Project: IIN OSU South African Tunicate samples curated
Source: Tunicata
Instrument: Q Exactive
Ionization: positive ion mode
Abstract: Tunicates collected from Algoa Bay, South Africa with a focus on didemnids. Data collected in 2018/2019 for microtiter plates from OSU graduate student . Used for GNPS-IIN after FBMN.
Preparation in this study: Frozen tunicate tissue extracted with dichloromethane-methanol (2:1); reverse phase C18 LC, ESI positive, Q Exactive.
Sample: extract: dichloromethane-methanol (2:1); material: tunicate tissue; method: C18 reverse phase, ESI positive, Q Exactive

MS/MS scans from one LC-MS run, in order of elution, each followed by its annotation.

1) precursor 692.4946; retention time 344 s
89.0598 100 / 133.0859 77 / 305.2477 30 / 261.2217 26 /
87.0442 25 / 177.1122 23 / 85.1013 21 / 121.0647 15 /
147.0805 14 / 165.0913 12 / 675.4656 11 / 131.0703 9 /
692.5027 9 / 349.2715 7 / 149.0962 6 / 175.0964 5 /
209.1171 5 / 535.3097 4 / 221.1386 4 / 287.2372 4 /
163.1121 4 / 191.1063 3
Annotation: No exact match. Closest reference: Nonoxynol-9, CCCCCCCCCc1ccc(OCCOCCOCCOCCOCCOCCOCCOCCOCCO)cc1 ([M+NH4]+ 634.4525), shifted by +58.0419 (+C3H6O). Formula C36H66O11, [M+NH4]+. The formula is firmer than the structure.
Fragment ions: m/z 675.4656 C36H67O11+; m/z 305.2477 C20H33O2+; m/z 221.1386 C10H21O5+; m/z 209.1171 C12H17O3+; m/z 191.1063 C12H15O2+; m/z 177.1122 C8H17O4+; m/z 175.0964 C8H15O4+; m/z 165.0913 C10H13O2+; m/z 163.1121 C11H15O+; m/z 149.0962 C10H13O+; m/z 147.0805 C10H11O+; m/z 133.0859 C6H13O3+; m/z 131.0703 C6H11O3+; m/z 121.0647 C8H9O+; m/z 89.0598 C4H9O2+; m/z 87.0442 C4H7O2+; m/z 85.1013 C6H13+

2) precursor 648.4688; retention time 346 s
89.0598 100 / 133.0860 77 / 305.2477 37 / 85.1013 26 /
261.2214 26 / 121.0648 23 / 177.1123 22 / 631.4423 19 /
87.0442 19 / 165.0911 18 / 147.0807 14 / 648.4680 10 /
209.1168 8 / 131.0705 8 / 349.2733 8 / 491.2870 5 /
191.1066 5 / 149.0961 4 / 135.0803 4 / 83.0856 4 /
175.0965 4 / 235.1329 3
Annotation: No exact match. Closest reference: Nonoxynol-9, CCCCCCCCCc1ccc(OCCOCCOCCOCCOCCOCCOCCOCCOCCO)cc1 ([M+NH4]+ 634.4525), shifted by +14.0157 (+CH2). That gives C34H62O10 ([M+NH4]+). Most simply one more CH2 (methylated form or homolog), position undetermined.
Fragment ions: m/z 648.4680 C34H66NO10+ precursor; m/z 631.4423 C34H63O10+; m/z 491.2870 C24H43O10+; m/z 349.2733 C22H37O3+; m/z 305.2477 C20H33O2+; m/z 261.2214 C18H29O+; m/z 209.1168 C12H17O3+; m/z 191.1066 C12H15O2+; m/z 175.0965 C8H15O4+; m/z 165.0911 C10H13O2+; m/z 149.0961 C10H13O+; m/z 147.0807 C10H11O+; m/z 135.0803 C9H11O+; m/z 131.0705 C6H11O3+; m/z 121.0648 C8H9O+; m/z 87.0442 C4H7O2+; m/z 85.1013 C6H13+

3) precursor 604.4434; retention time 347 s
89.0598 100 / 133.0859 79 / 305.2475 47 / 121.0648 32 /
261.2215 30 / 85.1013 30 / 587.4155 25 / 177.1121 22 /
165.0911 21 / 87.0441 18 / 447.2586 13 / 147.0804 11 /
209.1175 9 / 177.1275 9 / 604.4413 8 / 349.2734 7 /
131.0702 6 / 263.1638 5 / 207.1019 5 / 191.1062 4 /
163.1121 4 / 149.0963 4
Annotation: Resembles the [M+NH4]+ spectrum of Nonoxynol-9 (CCCCCCCCCc1ccc(OCCOCCOCCOCCOCCOCCOCCOCCOCCO)cc1, m/z 634.4525); the precursor differs by -CH2O. Formula C32H58O9, [M+NH4]+. The scaffold is a hypothesis.
Fragment ions: m/z 604.4413 C32H62NO9+ precursor; m/z 587.4155 C32H59O9+; m/z 305.2475 C20H33O2+; m/z 261.2215 C18H29O+; m/z 209.1175 C12H17O3+; m/z 191.1062 C12H15O2+; m/z 165.0911 C10H13O2+; m/z 163.1121 C11H15O+; m/z 149.0963 C10H13O+; m/z 147.0804 C10H11O+; m/z 131.0702 C6H11O3+; m/z 121.0648 C8H9O+; m/z 87.0441 C4H7O2+; m/z 85.1013 C6H13+

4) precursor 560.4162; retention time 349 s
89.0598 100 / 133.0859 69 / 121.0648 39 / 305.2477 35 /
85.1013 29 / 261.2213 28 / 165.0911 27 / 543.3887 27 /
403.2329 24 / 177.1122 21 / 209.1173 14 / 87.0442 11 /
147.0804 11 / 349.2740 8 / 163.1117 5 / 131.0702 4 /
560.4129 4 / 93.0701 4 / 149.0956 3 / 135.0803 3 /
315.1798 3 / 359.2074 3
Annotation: Ion C30H58NO8+, likely [M+NH4]+ of C30H54O8; structure open.
Fragment ions: m/z 560.4129 C30H58NO8+ precursor; m/z 543.3887 C30H55O8+; m/z 403.2329 C20H35O8+; m/z 305.2477 C20H33O2+; m/z 261.2213 C18H29O+; m/z 209.1173 C12H17O3+; m/z 165.0911 C10H13O2+; m/z 163.1117 C11H15O+; m/z 147.0804 C10H11O+; m/z 131.0702 C6H11O3+; m/z 121.0648 C8H9O+; m/z 87.0442 C4H7O2+; m/z 85.1013 C6H13+

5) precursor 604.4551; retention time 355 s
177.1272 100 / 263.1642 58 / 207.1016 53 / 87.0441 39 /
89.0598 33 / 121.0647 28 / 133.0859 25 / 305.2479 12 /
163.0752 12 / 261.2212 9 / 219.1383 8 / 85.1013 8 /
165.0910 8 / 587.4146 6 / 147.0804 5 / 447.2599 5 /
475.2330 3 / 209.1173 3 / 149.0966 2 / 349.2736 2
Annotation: Ion C36H62NO6+, likely [M+NH4]+ of C36H58O6; structure open.
Fragment ions: m/z 305.2479 C20H33O2+; m/z 263.1642 C16H23O3+; m/z 261.2212 C18H29O+; m/z 219.1383 C14H19O2+; m/z 207.1016 C12H15O3+; m/z 177.1272 C12H17O+; m/z 165.0910 C10H13O2+; m/z 163.0752 C10H11O2+; m/z 147.0804 C10H11O+; m/z 121.0647 C8H9O+; m/z 87.0441 C4H7O2+; m/z 85.1013 C6H13+
